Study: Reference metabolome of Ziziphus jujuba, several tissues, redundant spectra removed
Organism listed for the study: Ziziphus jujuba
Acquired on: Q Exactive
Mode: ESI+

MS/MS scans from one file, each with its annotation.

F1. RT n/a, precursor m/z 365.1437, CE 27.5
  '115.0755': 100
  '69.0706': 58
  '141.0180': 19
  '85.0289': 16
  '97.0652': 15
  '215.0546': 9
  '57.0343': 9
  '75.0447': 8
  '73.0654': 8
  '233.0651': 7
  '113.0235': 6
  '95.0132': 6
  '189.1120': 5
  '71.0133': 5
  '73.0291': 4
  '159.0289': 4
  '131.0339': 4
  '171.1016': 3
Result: Composition C15H25O10+; not identified further.
Peaks: 57.0343 C3H5O+ | 69.0706 C5H9+ | 71.0133 C3H3O2+ | 73.0291 C3H5O2+ | 73.0654 C4H9O+ | 75.0447 C3H7O2+ | 85.0289 C4H5O2+ | 95.0132 C5H3O2+ | 97.0652 C6H9O+ | 113.0235 C5H5O3+ | 115.0755 C6H11O2+ | 141.0180 C6H5O4+ | 159.0289 C6H7O5+ | 189.1120 C9H17O4+ | 215.0546 C9H11O6+ | 233.0651 C9H13O7+

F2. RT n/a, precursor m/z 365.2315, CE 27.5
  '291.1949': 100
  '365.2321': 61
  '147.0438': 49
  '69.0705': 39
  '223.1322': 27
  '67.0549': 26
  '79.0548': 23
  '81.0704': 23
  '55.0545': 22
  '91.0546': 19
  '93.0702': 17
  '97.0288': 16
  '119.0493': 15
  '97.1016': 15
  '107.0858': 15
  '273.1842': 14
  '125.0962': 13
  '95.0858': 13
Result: Composition C21H33O5+; not identified further.
Peaks: 55.0545 C4H7+ | 67.0549 C5H7+ | 69.0705 C5H9+ | 79.0548 C6H7+ | 81.0704 C6H9+ | 91.0546 C7H7+ | 93.0702 C7H9+ | 95.0858 C7H11+ | 97.0288 C5H5O2+ | 97.1016 C7H13+ | 107.0858 C8H11+ | 119.0493 C8H7O+ | 125.0962 C8H13O+ | 147.0438 C9H7O2+ | 223.1322 C13H19O3+ | 291.1949 C18H27O3+ (loss of C3H6O2) | 365.2321 C21H33O5+ (precursor)

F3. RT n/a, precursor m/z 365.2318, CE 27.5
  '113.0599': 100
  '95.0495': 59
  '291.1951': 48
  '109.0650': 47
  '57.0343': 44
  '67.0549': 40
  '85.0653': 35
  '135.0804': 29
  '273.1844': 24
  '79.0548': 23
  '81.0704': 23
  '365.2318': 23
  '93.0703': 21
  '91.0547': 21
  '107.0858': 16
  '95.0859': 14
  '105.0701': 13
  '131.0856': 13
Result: Composition C21H33O5+; not identified further.
Peaks: 57.0343 C3H5O+ | 67.0549 C5H7+ | 79.0548 C6H7+ | 81.0704 C6H9+ | 85.0653 C5H9O+ | 91.0547 C7H7+ | 93.0703 C7H9+ | 95.0495 C6H7O+ | 95.0859 C7H11+ | 105.0701 C8H9+ | 107.0858 C8H11+ | 109.0650 C7H9O+ | 113.0599 C6H9O2+ | 131.0856 C10H11+ | 135.0804 C9H11O+ | 273.1844 C18H25O2+ (loss of C3H8O3) | 291.1951 C18H27O3+ (loss of C3H6O2) | 365.2318 C21H33O5+ (precursor)

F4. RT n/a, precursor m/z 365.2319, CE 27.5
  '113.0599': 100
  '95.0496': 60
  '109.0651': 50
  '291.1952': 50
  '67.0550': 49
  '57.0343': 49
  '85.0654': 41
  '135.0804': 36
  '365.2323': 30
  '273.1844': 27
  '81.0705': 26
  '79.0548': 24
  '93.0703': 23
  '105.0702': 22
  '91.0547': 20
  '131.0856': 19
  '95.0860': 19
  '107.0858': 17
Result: Composition C21H33O5+; not identified further.
Peaks: 57.0343 C3H5O+ | 67.0550 C5H7+ | 79.0548 C6H7+ | 81.0705 C6H9+ | 85.0654 C5H9O+ | 91.0547 C7H7+ | 93.0703 C7H9+ | 95.0496 C6H7O+ | 95.0860 C7H11+ | 105.0702 C8H9+ | 107.0858 C8H11+ | 109.0651 C7H9O+ | 113.0599 C6H9O2+ | 131.0856 C10H11+ | 135.0804 C9H11O+ | 273.1844 C18H25O2+ (loss of C3H8O3) | 291.1952 C18H27O3+ (loss of C3H6O2) | 365.2323 C21H33O5+ (precursor)

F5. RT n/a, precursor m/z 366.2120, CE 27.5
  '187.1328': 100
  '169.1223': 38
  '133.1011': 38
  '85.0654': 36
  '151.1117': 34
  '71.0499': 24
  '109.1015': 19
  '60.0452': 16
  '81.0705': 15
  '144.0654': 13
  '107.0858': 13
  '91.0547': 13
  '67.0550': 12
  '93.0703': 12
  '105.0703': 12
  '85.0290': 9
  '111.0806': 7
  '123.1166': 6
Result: C16H32NO8+; most likely C16H28O8 as [M+NH4]+. No structure assigned.
Peaks: 67.0550 C5H7+ | 71.0499 C4H7O+ | 81.0705 C6H9+ | 85.0290 C4H5O2+ | 85.0654 C5H9O+ | 91.0547 C7H7+ | 93.0703 C7H9+ | 105.0703 C8H9+ | 107.0858 C8H11+ | 109.1015 C8H13+ | 111.0806 C7H11O+ | 123.1166 C9H15+ | 133.1011 C10H13+ | 151.1117 C10H15O+ | 169.1223 C10H17O2+ | 187.1328 C10H19O3+

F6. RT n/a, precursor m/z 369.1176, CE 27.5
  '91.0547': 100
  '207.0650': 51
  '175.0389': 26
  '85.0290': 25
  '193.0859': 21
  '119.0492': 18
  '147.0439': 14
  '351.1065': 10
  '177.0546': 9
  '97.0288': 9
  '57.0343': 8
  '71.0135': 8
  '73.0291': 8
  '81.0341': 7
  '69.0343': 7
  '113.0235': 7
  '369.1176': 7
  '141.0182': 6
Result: Composition C17H21O9+; not identified further.
Peaks: 57.0343 C3H5O+ | 69.0343 C4H5O+ | 71.0135 C3H3O2+ | 73.0291 C3H5O2+ | 81.0341 C5H5O+ | 85.0290 C4H5O2+ | 91.0547 C7H7+ | 97.0288 C5H5O2+ | 113.0235 C5H5O3+ | 119.0492 C8H7O+ | 141.0182 C6H5O4+ | 147.0439 C9H7O2+ | 175.0389 C10H7O3+ | 177.0546 C10H9O3+ | 193.0859 C11H13O3+ | 207.0650 C11H11O4+ | 369.1176 C17H21O9+ (precursor)

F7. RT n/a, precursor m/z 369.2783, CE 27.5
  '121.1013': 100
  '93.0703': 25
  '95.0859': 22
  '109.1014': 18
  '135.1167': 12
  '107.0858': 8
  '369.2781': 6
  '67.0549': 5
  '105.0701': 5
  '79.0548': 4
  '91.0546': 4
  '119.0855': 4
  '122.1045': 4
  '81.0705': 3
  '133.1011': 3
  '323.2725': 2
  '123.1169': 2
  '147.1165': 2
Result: Composition C25H37O2+; not identified further.
Peaks: 67.0549 C5H7+ | 79.0548 C6H7+ | 91.0546 C7H7+ | 93.0703 C7H9+ | 95.0859 C7H11+ | 105.0701 C8H9+ | 107.0858 C8H11+ | 109.1014 C8H13+ | 121.1013 C9H13+ | 135.1167 C10H15+ | 369.2781 C25H37O2+ (precursor)

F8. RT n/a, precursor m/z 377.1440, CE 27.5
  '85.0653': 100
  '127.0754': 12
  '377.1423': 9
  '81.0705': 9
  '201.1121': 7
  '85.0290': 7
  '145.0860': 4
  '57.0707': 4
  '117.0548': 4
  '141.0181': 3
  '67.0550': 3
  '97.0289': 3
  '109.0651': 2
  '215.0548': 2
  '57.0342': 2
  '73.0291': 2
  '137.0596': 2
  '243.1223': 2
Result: Level 4: C16H24O10 | [M+H]+.
Peaks: 81.0705 C6H9+ | 85.0290 C4H5O2+ | 85.0653 C5H9O+ | 127.0754 C7H11O2+ | 145.0860 C7H13O3+ | 201.1121 C10H17O4+ | 377.1423 C16H25O10+ (precursor)

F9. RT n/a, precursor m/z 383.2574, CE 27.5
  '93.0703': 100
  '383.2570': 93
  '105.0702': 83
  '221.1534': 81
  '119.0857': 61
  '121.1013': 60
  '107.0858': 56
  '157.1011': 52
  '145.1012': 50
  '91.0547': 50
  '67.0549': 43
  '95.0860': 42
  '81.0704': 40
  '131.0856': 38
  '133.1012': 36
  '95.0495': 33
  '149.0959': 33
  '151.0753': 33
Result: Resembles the [M+H-H2O]+ spectrum of 5-[2-(furan-3-yl)ethyl]-8-hydroxy-5,6,8a-trimethyl-3,4,4a,6,7,8-hexahydronaphthalene-1-carboxylic acid (CC1CC(O)C2(C)C(C(=O)O)=CCCC2C1(C)CCc1ccoc1, m/z 315.1955); the precursor differs by +C5H8. Ion formula C25H35O3+. The scaffold is a hypothesis.
Peaks: 67.0549 C5H7+ | 81.0704 C6H9+ | 91.0547 C7H7+ | 93.0703 C7H9+ | 95.0495 C6H7O+ | 95.0860 C7H11+ | 105.0702 C8H9+ | 107.0858 C8H11+ | 119.0857 C9H11+ | 121.1013 C9H13+ | 131.0856 C10H11+ | 133.1012 C10H13+ | 145.1012 C11H13+ | 149.0959 C10H13O+ | 157.1011 C12H13+ | 383.2570 C25H35O3+ (precursor)

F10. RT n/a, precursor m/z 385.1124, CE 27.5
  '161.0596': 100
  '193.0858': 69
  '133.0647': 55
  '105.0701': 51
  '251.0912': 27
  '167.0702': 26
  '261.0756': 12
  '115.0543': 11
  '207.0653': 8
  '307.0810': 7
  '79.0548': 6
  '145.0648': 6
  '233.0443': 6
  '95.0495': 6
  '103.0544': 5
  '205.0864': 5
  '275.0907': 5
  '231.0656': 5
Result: C17H21O10+; most likely C17H20O10 as [M+H]+. No structure assigned.
Peaks: 79.0548 C6H7+ | 95.0495 C6H7O+ | 103.0544 C8H7+ | 105.0701 C8H9+ | 115.0543 C9H7+ | 133.0647 C9H9O+ | 145.0648 C10H9O+ | 161.0596 C10H9O2+ | 167.0702 C9H11O3+ | 193.0858 C11H13O3+ | 205.0864 C12H13O3+ | 207.0653 C11H11O4+ | 231.0656 C13H11O4+ | 233.0443 C12H9O5+ | 251.0912 C13H15O5+ | 261.0756 C14H13O5+ | 307.0810 C15H15O7+ (loss of C2H6O3)

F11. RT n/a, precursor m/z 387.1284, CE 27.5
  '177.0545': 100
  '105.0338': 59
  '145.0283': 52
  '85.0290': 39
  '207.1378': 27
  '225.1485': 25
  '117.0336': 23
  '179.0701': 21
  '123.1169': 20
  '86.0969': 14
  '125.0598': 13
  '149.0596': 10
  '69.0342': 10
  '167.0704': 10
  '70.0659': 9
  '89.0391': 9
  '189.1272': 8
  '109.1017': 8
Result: Formula only (level 4): C17H22O10, [M+H]+.
Peaks: 69.0342 C4H5O+ | 85.0290 C4H5O2+ | 89.0391 C7H5+ | 105.0338 C7H5O+ | 109.1017 C8H13+ | 117.0336 C8H5O+ | 123.1169 C9H15+ | 125.0598 C7H9O2+ | 145.0283 C9H5O2+ | 149.0596 C9H9O2+ | 167.0704 C9H11O3+ | 177.0545 C10H9O3+ | 179.0701 C10H11O3+ | 189.1272 C13H17O+ | 207.1378 C13H19O2+ | 225.1485 C13H21O3+

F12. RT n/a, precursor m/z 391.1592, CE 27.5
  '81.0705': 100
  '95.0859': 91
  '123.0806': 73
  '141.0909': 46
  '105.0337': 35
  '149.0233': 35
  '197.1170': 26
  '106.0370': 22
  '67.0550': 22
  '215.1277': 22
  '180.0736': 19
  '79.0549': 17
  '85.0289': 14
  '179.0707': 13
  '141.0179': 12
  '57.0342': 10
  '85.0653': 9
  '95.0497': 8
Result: C17H27O10+; most likely C17H26O10 as [M+H]+. No structure assigned.
Peaks: 57.0342 C3H5O+ | 67.0550 C5H7+ | 79.0549 C6H7+ | 81.0705 C6H9+ | 85.0289 C4H5O2+ | 85.0653 C5H9O+ | 95.0497 C6H7O+ | 95.0859 C7H11+ | 105.0337 C7H5O+ | 123.0806 C8H11O+ | 141.0179 C6H5O4+ | 141.0909 C8H13O2+ | 149.0233 C8H5O3+ | 179.0707 C10H11O3+ | 197.1170 C11H17O3+ | 215.1277 C11H19O4+

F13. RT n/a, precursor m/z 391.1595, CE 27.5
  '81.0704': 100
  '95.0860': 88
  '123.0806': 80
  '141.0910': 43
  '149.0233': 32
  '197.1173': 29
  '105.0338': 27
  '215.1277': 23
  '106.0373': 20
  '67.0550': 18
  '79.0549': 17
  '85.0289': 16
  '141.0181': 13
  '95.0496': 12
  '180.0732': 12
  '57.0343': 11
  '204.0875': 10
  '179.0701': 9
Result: C17H27O10+; most likely C17H26O10 as [M+H]+. No structure assigned.
Peaks: 57.0343 C3H5O+ | 67.0550 C5H7+ | 79.0549 C6H7+ | 81.0704 C6H9+ | 85.0289 C4H5O2+ | 95.0496 C6H7O+ | 95.0860 C7H11+ | 105.0338 C7H5O+ | 123.0806 C8H11O+ | 141.0181 C6H5O4+ | 141.0910 C8H13O2+ | 149.0233 C8H5O3+ | 179.0701 C10H11O3+ | 197.1173 C11H17O3+ | 215.1277 C11H19O4+

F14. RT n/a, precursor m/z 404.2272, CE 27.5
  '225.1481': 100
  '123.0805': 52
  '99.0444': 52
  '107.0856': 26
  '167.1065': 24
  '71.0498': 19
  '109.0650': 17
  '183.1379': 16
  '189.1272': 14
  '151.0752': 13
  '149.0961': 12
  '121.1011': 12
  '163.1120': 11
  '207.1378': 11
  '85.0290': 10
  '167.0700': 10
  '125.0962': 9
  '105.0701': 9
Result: C19H34NO8+; most likely C19H30O8 as [M+NH4]+. No structure assigned.
Peaks: 71.0498 C4H7O+ | 85.0290 C4H5O2+ | 99.0444 C5H7O2+ | 105.0701 C8H9+ | 107.0856 C8H11+ | 109.0650 C7H9O+ | 121.1011 C9H13+ | 123.0805 C8H11O+ | 125.0962 C8H13O+ | 149.0961 C10H13O+ | 151.0752 C9H11O2+ | 163.1120 C11H15O+ | 167.0700 C9H11O3+ | 167.1065 C10H15O2+ | 183.1379 C11H19O2+ | 189.1272 C13H17O+ | 207.1378 C13H19O2+ | 225.1481 C13H21O3+

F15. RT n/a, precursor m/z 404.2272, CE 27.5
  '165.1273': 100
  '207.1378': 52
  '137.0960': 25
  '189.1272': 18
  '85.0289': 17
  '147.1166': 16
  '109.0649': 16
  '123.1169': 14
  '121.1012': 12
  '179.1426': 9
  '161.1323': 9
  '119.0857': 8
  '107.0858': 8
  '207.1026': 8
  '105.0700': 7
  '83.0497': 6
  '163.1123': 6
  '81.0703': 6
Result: C19H34NO8+; most likely C19H30O8 as [M+NH4]+. No structure assigned.
Peaks: 81.0703 C6H9+ | 83.0497 C5H7O+ | 85.0289 C4H5O2+ | 105.0700 C8H9+ | 107.0858 C8H11+ | 109.0649 C7H9O+ | 119.0857 C9H11+ | 121.1012 C9H13+ | 123.1169 C9H15+ | 137.0960 C9H13O+ | 147.1166 C11H15+ | 161.1323 C12H17+ | 163.1123 C11H15O+ | 165.1273 C11H17O+ | 179.1426 C12H19O+ | 189.1272 C13H17O+ | 207.1026 C12H15O3+ | 207.1378 C13H19O2+
Chance of each structure for C19H30O8 [M+NH4]+: CC(=O)CCC1=C(C)C(=O)C(OC2OC(CO)C(O)C(O)C2O)CC1(C)C 0.07 | CC(=O)C=CC12OC1(C)CC(OC1OC(CO)C(O)C(O)C1O)CC2(C)C 0.03 | not listed 0.90

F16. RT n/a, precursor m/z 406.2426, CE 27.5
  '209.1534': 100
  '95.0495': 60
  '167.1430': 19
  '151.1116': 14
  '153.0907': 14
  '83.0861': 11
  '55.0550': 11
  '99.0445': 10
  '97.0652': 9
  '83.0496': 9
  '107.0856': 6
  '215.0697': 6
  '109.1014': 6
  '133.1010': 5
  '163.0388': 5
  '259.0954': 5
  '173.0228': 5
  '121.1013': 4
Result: C19H36NO8+; most likely C19H32O8 as [M+NH4]+. No structure assigned.
Peaks: 55.0550 C4H7+ | 83.0496 C5H7O+ | 83.0861 C6H11+ | 95.0495 C6H7O+ | 97.0652 C6H9O+ | 99.0445 C5H7O2+ | 107.0856 C8H11+ | 109.1014 C8H13+ | 121.1013 C9H13+ | 133.1010 C10H13+ | 151.1116 C10H15O+ | 153.0907 C9H13O2+ | 163.0388 C9H7O3+ | 167.1430 C11H19O+ | 209.1534 C13H21O2+ | 215.0697 C13H11O3+

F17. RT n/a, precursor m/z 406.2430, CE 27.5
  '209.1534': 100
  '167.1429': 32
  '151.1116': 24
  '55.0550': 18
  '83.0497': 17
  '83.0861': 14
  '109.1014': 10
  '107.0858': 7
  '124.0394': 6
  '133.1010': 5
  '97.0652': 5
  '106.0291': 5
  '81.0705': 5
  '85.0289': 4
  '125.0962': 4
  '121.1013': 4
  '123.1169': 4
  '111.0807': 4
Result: C19H36NO8+; most likely C19H32O8 as [M+NH4]+. No structure assigned.
Peaks: 55.0550 C4H7+ | 81.0705 C6H9+ | 83.0497 C5H7O+ | 83.0861 C6H11+ | 85.0289 C4H5O2+ | 97.0652 C6H9O+ | 107.0858 C8H11+ | 109.1014 C8H13+ | 121.1013 C9H13+ | 123.1169 C9H15+ | 125.0962 C8H13O+ | 133.1010 C10H13+ | 151.1116 C10H15O+ | 167.1429 C11H19O+ | 209.1534 C13H21O2+

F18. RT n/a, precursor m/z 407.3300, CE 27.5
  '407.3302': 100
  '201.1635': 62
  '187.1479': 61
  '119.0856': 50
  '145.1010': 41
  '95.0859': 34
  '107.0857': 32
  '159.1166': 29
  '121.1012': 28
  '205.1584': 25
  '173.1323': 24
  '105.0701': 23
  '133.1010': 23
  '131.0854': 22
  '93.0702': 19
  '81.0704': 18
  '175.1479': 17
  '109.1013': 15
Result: Composition C29H43O+; not identified further.
Peaks: 81.0704 C6H9+ | 93.0702 C7H9+ | 95.0859 C7H11+ | 105.0701 C8H9+ | 107.0857 C8H11+ | 109.1013 C8H13+ | 119.0856 C9H11+ | 121.1012 C9H13+ | 131.0854 C10H11+ | 133.1010 C10H13+ | 145.1010 C11H13+ | 159.1166 C12H15+ | 173.1323 C13H17+ | 175.1479 C13H19+ | 187.1479 C14H19+ | 201.1635 C15H21+ | 205.1584 C14H21O+ | 407.3302 C29H43O+ (precursor)

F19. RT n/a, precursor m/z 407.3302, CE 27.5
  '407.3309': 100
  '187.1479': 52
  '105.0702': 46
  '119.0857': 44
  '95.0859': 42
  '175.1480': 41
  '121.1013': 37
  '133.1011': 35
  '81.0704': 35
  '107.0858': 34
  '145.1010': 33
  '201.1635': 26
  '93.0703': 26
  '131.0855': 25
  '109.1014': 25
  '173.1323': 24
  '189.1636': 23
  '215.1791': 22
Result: Composition C29H43O+; not identified further.
Peaks: 81.0704 C6H9+ | 93.0703 C7H9+ | 95.0859 C7H11+ | 105.0702 C8H9+ | 107.0858 C8H11+ | 109.1014 C8H13+ | 119.0857 C9H11+ | 121.1013 C9H13+ | 131.0855 C10H11+ | 133.1011 C10H13+ | 145.1010 C11H13+ | 173.1323 C13H17+ | 175.1480 C13H19+ | 187.1479 C14H19+ | 189.1636 C14H21+ | 201.1635 C15H21+ | 215.1791 C16H23+ | 407.3309 C29H43O+ (precursor)

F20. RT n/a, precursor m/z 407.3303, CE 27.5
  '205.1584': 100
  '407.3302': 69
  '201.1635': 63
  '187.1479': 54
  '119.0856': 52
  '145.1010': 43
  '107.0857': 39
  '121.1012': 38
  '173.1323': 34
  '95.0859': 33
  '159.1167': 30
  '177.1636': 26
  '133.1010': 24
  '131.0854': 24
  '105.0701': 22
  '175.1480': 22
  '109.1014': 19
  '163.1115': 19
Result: Composition C29H43O+; not identified further.
Peaks: 95.0859 C7H11+ | 105.0701 C8H9+ | 107.0857 C8H11+ | 109.1014 C8H13+ | 119.0856 C9H11+ | 121.1012 C9H13+ | 131.0854 C10H11+ | 133.1010 C10H13+ | 145.1010 C11H13+ | 159.1167 C12H15+ | 163.1115 C11H15O+ | 173.1323 C13H17+ | 175.1480 C13H19+ | 177.1636 C13H21+ | 187.1479 C14H19+ | 201.1635 C15H21+ | 205.1584 C14H21O+ | 407.3302 C29H43O+ (precursor)

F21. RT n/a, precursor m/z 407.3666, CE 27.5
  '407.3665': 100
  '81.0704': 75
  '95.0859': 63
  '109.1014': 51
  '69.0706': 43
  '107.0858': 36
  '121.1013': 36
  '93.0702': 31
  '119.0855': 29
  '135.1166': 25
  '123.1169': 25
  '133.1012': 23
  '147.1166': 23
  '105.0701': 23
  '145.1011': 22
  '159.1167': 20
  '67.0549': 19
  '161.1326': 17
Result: Composition C30H47+; not identified further.
Peaks: 67.0549 C5H7+ | 69.0706 C5H9+ | 81.0704 C6H9+ | 93.0702 C7H9+ | 95.0859 C7H11+ | 105.0701 C8H9+ | 107.0858 C8H11+ | 109.1014 C8H13+ | 119.0855 C9H11+ | 121.1013 C9H13+ | 123.1169 C9H15+ | 133.1012 C10H13+ | 135.1166 C10H15+ | 145.1011 C11H13+ | 147.1166 C11H15+ | 159.1167 C12H15+ | 161.1326 C12H17+ | 407.3665 C30H47+ (precursor)

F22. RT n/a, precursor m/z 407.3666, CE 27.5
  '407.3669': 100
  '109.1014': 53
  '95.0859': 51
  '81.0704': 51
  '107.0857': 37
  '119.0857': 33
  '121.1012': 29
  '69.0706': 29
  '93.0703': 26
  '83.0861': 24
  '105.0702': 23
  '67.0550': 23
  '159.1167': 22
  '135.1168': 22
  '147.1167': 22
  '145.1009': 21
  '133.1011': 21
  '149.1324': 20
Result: Composition C30H47+; not identified further.
Peaks: 67.0550 C5H7+ | 69.0706 C5H9+ | 81.0704 C6H9+ | 83.0861 C6H11+ | 93.0703 C7H9+ | 95.0859 C7H11+ | 105.0702 C8H9+ | 107.0857 C8H11+ | 109.1014 C8H13+ | 119.0857 C9H11+ | 121.1012 C9H13+ | 133.1011 C10H13+ | 135.1168 C10H15+ | 145.1009 C11H13+ | 147.1167 C11H15+ | 149.1324 C11H17+ | 159.1167 C12H15+ | 407.3669 C30H47+ (precursor)

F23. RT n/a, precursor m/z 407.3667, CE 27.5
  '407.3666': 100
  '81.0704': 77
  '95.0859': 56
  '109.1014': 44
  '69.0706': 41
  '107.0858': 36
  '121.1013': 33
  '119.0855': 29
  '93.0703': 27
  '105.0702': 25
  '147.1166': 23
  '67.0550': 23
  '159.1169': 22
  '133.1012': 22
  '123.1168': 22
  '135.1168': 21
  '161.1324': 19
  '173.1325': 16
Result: Composition C30H47+; not identified further.
Peaks: 67.0550 C5H7+ | 69.0706 C5H9+ | 81.0704 C6H9+ | 93.0703 C7H9+ | 95.0859 C7H11+ | 105.0702 C8H9+ | 107.0858 C8H11+ | 109.1014 C8H13+ | 119.0855 C9H11+ | 121.1013 C9H13+ | 123.1168 C9H15+ | 133.1012 C10H13+ | 135.1168 C10H15+ | 147.1166 C11H15+ | 159.1169 C12H15+ | 161.1324 C12H17+ | 173.1325 C13H17+ | 407.3666 C30H47+ (precursor)

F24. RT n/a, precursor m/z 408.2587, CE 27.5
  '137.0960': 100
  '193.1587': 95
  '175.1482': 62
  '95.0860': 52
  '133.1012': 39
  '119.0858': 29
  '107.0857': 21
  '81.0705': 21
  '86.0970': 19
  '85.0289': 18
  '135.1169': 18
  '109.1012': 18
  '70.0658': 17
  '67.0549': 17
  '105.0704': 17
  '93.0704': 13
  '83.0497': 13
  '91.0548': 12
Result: C19H38NO8+; most likely C19H34O8 as [M+NH4]+. No structure assigned.
Peaks: 67.0549 C5H7+ | 81.0705 C6H9+ | 83.0497 C5H7O+ | 85.0289 C4H5O2+ | 91.0548 C7H7+ | 93.0704 C7H9+ | 95.0860 C7H11+ | 105.0704 C8H9+ | 107.0857 C8H11+ | 109.1012 C8H13+ | 119.0858 C9H11+ | 133.1012 C10H13+ | 135.1169 C10H15+ | 137.0960 C9H13O+ | 175.1482 C13H19+ | 193.1587 C13H21O+

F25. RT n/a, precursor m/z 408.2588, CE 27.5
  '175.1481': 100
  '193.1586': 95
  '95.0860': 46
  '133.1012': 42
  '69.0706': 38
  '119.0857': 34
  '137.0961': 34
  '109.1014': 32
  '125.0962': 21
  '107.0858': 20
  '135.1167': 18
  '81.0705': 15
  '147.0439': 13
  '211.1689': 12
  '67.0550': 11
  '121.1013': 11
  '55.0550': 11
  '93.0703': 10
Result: C19H38NO8+; most likely C19H34O8 as [M+NH4]+. No structure assigned.
Peaks: 55.0550 C4H7+ | 67.0550 C5H7+ | 69.0706 C5H9+ | 81.0705 C6H9+ | 93.0703 C7H9+ | 95.0860 C7H11+ | 107.0858 C8H11+ | 109.1014 C8H13+ | 119.0857 C9H11+ | 121.1013 C9H13+ | 125.0962 C8H13O+ | 133.1012 C10H13+ | 135.1167 C10H15+ | 137.0961 C9H13O+ | 147.0439 C9H7O2+ | 175.1481 C13H19+ | 193.1586 C13H21O+ | 211.1689 C13H23O2+

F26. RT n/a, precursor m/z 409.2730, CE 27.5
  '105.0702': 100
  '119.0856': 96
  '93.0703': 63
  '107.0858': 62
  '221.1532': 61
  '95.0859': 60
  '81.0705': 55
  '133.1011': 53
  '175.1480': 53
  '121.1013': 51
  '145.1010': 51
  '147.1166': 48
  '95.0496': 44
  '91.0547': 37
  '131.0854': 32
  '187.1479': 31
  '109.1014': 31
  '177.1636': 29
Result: Composition C27H37O3+; not identified further.
Peaks: 81.0705 C6H9+ | 91.0547 C7H7+ | 93.0703 C7H9+ | 95.0496 C6H7O+ | 95.0859 C7H11+ | 105.0702 C8H9+ | 107.0858 C8H11+ | 109.1014 C8H13+ | 119.0856 C9H11+ | 121.1013 C9H13+ | 131.0854 C10H11+ | 133.1011 C10H13+ | 145.1010 C11H13+ | 147.1166 C11H15+ | 175.1480 C13H19+ | 177.1636 C13H21+ | 187.1479 C14H19+ | 221.1532 C14H21O2+

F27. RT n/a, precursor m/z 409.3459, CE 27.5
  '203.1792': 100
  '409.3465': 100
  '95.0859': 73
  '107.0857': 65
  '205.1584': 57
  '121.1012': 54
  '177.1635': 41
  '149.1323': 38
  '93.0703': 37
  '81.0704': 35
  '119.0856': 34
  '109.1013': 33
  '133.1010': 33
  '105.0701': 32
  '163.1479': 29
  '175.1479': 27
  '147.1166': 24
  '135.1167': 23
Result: Level 3: related to the [M+H-H2O]+ ion of Katonic acid, CC1(C(=O)O)CCC2(C)CCC3(C)C(=CCC4C5(C)CCC(O)C(C)(C)C5CCC43C)C2C1, with -CH2O (-30.0106 Da). Ion formula C29H45O+. The scaffold is a hypothesis.
Peaks: 81.0704 C6H9+ | 93.0703 C7H9+ | 95.0859 C7H11+ | 105.0701 C8H9+ | 107.0857 C8H11+ | 109.1013 C8H13+ | 119.0856 C9H11+ | 121.1012 C9H13+ | 133.1010 C10H13+ | 135.1167 C10H15+ | 147.1166 C11H15+ | 149.1323 C11H17+ | 163.1479 C12H19+ | 175.1479 C13H19+ | 177.1635 C13H21+ | 203.1792 C15H23+ | 205.1584 C14H21O+ | 409.3465 C29H45O+ (precursor)

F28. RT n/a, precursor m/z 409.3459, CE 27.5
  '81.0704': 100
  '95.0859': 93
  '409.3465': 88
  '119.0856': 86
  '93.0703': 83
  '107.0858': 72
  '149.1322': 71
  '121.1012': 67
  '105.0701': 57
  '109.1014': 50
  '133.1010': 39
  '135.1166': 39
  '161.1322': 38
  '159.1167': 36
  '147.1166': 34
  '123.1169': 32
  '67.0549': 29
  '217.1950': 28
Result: Composition C29H45O+; not identified further.
Peaks: 67.0549 C5H7+ | 81.0704 C6H9+ | 93.0703 C7H9+ | 95.0859 C7H11+ | 105.0701 C8H9+ | 107.0858 C8H11+ | 109.1014 C8H13+ | 119.0856 C9H11+ | 121.1012 C9H13+ | 123.1169 C9H15+ | 133.1010 C10H13+ | 135.1166 C10H15+ | 147.1166 C11H15+ | 149.1322 C11H17+ | 159.1167 C12H15+ | 161.1322 C12H17+ | 217.1950 C16H25+ | 409.3465 C29H45O+ (precursor)

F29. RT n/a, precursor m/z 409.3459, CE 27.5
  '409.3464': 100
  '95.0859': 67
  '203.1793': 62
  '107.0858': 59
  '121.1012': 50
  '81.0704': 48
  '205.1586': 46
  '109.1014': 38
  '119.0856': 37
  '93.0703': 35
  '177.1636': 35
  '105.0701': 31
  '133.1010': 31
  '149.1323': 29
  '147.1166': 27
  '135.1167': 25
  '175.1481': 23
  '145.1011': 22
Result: Composition C29H45O+; not identified further.
Peaks: 81.0704 C6H9+ | 93.0703 C7H9+ | 95.0859 C7H11+ | 105.0701 C8H9+ | 107.0858 C8H11+ | 109.1014 C8H13+ | 119.0856 C9H11+ | 121.1012 C9H13+ | 133.1010 C10H13+ | 135.1167 C10H15+ | 145.1011 C11H13+ | 147.1166 C11H15+ | 149.1323 C11H17+ | 175.1481 C13H19+ | 177.1636 C13H21+ | 203.1793 C15H23+ | 205.1586 C14H21O+ | 409.3464 C29H45O+ (precursor)
